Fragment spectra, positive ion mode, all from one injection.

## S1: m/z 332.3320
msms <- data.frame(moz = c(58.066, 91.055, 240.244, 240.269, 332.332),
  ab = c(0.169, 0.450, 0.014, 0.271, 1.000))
[M]+ of C23H42N: Benzyl-dimethyl-tetradecylammonium, CCCCCCCCCCCCCC[N+](C)(C)Cc1ccccc1, or an isomer much like it. Likely class: Benzene and substituted derivatives. Eluted at 10.6 min.
Assigned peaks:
- m/z 58.066 C3H8N+
- m/z 91.055 C7H7+
- m/z 240.269 C16H34N+
- m/z 332.332 C23H42N+ (precursor)
Ranked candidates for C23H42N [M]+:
- Benzyl-dimethyl-tetradecylammonium, CCCCCCCCCCCCCC[N+](C)(C)Cc1ccccc1: 0.96
- none of these: 0.04

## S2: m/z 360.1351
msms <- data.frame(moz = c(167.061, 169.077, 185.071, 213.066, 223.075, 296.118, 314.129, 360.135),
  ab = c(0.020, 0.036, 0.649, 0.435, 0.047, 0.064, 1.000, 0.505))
The ion is C21H18N3O3+. Likely class: Carboxylic acids and derivatives. Eluted at 10.6 min.
Assigned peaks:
- m/z 185.071 C11H9N2O+
- m/z 213.066 C12H9N2O2+
- m/z 296.118 C20H14N3+
- m/z 314.129 C20H16N3O+
- m/z 360.135 C21H18N3O3+ (precursor)

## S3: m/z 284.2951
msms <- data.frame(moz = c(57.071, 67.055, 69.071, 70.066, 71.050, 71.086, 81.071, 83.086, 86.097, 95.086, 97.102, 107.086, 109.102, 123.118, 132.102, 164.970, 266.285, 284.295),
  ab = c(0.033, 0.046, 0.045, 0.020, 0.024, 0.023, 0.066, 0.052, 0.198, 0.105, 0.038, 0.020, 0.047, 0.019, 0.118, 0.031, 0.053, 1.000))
The ion is C18H38NO+. Eluted at 10.5 min.
Assigned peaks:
- m/z 57.071 C4H9+
- m/z 67.055 C5H7+
- m/z 69.071 C5H9+
- m/z 70.066 C4H8N+
- m/z 71.050 C4H7O+
- m/z 71.086 C5H11+
- m/z 81.071 C6H9+
- m/z 83.086 C6H11+
- m/z 86.097 C5H12N+
- m/z 95.086 C7H11+
- m/z 97.102 C7H13+
- m/z 107.086 C8H11+
- m/z 109.102 C8H13+
- m/z 123.118 C9H15+
- m/z 266.285 C18H36N+
- m/z 284.295 C18H38NO+ (precursor)

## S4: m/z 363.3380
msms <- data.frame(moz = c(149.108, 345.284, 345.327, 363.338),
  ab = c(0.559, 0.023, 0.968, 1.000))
Likely formula C23H42N2O ([M+H]+, ion C23H43N2O+). Eluted at 10.6 min.
Assigned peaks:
- m/z 149.108 C9H13N2+
- m/z 345.327 C23H41N2+
- m/z 363.338 C23H43N2O+ (precursor)

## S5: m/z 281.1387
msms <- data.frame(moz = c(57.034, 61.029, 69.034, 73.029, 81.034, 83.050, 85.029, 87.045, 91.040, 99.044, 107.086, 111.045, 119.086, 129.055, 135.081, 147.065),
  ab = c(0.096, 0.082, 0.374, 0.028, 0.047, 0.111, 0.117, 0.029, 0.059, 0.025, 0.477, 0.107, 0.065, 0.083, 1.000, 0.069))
The ion is C15H21O5+. Eluted at 10.4 min.
Assigned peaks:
- m/z 57.034 C3H5O+
- m/z 61.029 C2H5O2+
- m/z 69.034 C4H5O+
- m/z 81.034 C5H5O+
- m/z 83.050 C5H7O+
- m/z 85.029 C4H5O2+
- m/z 91.040 C3H7O3+
- m/z 107.086 C8H11+
- m/z 111.045 C6H7O2+
- m/z 119.086 C9H11+
- m/z 129.055 C6H9O3+
- m/z 135.081 C9H11O+
- m/z 147.065 C6H11O4+
Ranked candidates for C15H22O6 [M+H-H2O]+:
- Cc1ccc(C2OC(CO)C(O)C(C(O)CO)O2)cc1C: 0.27
- Cc1ccc(C2OCC(O)C(C(O)C(O)CO)O2)cc1C: 0.09
- Cc1ccc(C2OCC(O)C(C(O)C(O)CO)O2)c(C)c1: 0.07
- none of these: 0.57

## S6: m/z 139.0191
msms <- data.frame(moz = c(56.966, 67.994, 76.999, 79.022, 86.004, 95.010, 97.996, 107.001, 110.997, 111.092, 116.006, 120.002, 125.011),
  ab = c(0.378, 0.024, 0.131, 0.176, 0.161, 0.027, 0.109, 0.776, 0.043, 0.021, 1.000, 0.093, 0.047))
No annotation. Eluted at 10.3 min.

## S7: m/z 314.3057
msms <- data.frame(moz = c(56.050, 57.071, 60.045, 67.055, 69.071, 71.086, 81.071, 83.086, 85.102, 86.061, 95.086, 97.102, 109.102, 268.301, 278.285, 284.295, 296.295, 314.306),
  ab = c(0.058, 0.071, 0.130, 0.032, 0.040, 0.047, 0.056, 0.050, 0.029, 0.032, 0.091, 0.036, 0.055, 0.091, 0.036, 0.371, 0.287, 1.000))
The ion is C19H40NO2+. Eluted at 10.3 min.
Assigned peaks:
- m/z 56.050 C3H6N+
- m/z 57.071 C4H9+
- m/z 60.045 C2H6NO+
- m/z 67.055 C5H7+
- m/z 69.071 C5H9+
- m/z 71.086 C5H11+
- m/z 81.071 C6H9+
- m/z 83.086 C6H11+
- m/z 85.102 C6H13+
- m/z 86.061 C4H8NO+
- m/z 95.086 C7H11+
- m/z 97.102 C7H13+
- m/z 109.102 C8H13+
- m/z 268.301 C18H38N+
- m/z 278.285 C19H36N+
- m/z 284.295 C18H38NO+
- m/z 296.295 C19H38NO+
- m/z 314.306 C19H40NO2+ (precursor)
Ranked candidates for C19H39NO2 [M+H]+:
- 2-amino-1-hydroxynonadecan-3-one, CCCCCCCCCCCCCCCCC(=O)C(N)CO: 0.10
- none of these: 0.90

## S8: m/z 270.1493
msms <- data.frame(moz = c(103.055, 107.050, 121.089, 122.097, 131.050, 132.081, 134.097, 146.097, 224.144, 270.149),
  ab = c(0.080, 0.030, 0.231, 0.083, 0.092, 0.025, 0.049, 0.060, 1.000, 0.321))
Likely formula C17H19NO2 ([M+H]+, ion C17H20NO2+). Likely class: Carboxylic acids and derivatives. Eluted at 10.4 min.
Assigned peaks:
- m/z 103.055 C8H7+
- m/z 121.089 C8H11N+•
- m/z 122.097 C8H12N+
- m/z 131.050 C9H7O+
- m/z 134.097 C9H12N+
- m/z 146.097 C10H12N+
- m/z 224.144 C16H18N+
- m/z 270.149 C17H20NO2+ (precursor)
Ranked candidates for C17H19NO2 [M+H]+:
- Cc1cc(C)cc(NC(Cc2ccccc2)C(=O)O)c1 (in silico): 0.12
- 2-(3,4-dimethylanilino)-3-phenylpropanoic acid, Cc1ccc(NC(Cc2ccccc2)C(=O)O)cc1C: 0.03
- 2-(2,6-dimethylanilino)-3-phenylpropanoic acid, Cc1cccc(C)c1NC(Cc1ccccc1)C(=O)O: 0.03
- none of these: 0.82

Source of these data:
Organism or sample type: Bacteroides vulgatus
Instrument: Q Exactive
Strain: ATCC 8482
Treatment: no chemical mixture (control)
Method: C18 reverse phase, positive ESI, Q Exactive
Extract: methanol-water 1:1
Time: 6 h
Study: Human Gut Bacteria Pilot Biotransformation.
Tags: biotransformation, hamburger
Accession: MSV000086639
